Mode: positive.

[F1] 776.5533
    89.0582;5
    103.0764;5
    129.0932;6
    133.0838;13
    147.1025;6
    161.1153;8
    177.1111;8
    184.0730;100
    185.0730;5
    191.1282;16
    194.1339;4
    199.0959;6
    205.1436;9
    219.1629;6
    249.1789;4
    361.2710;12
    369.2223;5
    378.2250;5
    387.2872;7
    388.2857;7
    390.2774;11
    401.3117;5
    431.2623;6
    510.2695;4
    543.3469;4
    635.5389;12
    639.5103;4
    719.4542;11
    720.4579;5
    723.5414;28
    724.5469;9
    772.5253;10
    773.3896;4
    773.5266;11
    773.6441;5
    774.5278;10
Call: Level 4: C45H79NO7P+. Retention 9.4 min.
Peaks:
- m/z 723.5414 C45H74NO4P+•
- m/z 390.2774 C20H41NO4P+
- m/z 388.2857 C24H38NO3+
- m/z 378.2250 C28H28N+
- m/z 205.1436 C10H21O4+
- m/z 191.1282 C9H19O4+
- m/z 147.1025 C7H15O3+
- m/z 103.0764 C5H11O2+

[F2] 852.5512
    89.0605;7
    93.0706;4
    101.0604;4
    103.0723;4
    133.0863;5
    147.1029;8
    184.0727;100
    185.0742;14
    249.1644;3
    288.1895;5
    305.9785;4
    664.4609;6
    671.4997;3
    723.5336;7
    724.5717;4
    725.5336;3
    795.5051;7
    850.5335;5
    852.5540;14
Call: Level 3: PC 42:11 | C50H78NO8P | [M+H]+. Retention 9.4 min.
Peaks:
- m/z 852.5540 C50H79NO8P+ (precursor)
- m/z 724.5717 C49H74NO3+
- m/z 147.1029 C7H15O3+
- m/z 101.0604 C5H9O2+

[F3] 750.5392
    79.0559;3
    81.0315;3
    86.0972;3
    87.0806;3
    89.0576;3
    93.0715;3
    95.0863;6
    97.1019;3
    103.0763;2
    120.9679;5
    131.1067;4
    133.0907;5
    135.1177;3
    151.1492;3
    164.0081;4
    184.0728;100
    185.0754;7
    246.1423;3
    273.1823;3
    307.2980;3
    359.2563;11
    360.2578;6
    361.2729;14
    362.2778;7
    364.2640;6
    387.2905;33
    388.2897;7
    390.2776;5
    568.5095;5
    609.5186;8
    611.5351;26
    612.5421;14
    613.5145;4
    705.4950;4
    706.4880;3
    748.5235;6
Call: Ion formula C43H77NO7P+; adduct and structure open. Likely class: Glycerophospholipids. (p = 1.00). Retention 9.5 min.
Peaks:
- m/z 568.5095 C38H66NO2+
- m/z 390.2776 C20H41NO4P+
- m/z 387.2905 C25H39O3+
- m/z 95.0863 C7H11+

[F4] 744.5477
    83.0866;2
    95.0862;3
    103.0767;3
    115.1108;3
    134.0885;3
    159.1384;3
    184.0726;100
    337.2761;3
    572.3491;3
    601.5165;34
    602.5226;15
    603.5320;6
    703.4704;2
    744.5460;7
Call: Level 4: C41H79NO8P+. Retention 9.3 min.

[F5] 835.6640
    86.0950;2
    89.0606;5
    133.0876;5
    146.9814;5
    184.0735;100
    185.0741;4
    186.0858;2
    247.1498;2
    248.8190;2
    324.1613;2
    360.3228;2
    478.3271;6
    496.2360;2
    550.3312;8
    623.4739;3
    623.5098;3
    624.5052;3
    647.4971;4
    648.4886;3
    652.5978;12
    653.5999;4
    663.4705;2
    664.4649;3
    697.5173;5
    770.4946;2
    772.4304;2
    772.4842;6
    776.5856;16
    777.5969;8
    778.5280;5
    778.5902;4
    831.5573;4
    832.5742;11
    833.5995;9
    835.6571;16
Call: Ion formula C47H93N2NaO6P+; adduct and structure open. Likely class: Sphingolipids. (p = 0.95). Retention 9.4 min.
Peaks:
- m/z 478.3271 C22H50NNaO6P+

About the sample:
Organism or sample type: Homo sapiens
Instrument: maXis
Preparation in this study: Stool extracted overnight at 4 C in 70% methanol with sulfamethoxazole standard, diluted 1:4; Kinetex C18 UPLC, Bruker maxis qTOF, positive mode, data-dependent MS2.
This injection: clinical group: inflammatory bowel disease; material: blood serum
Project: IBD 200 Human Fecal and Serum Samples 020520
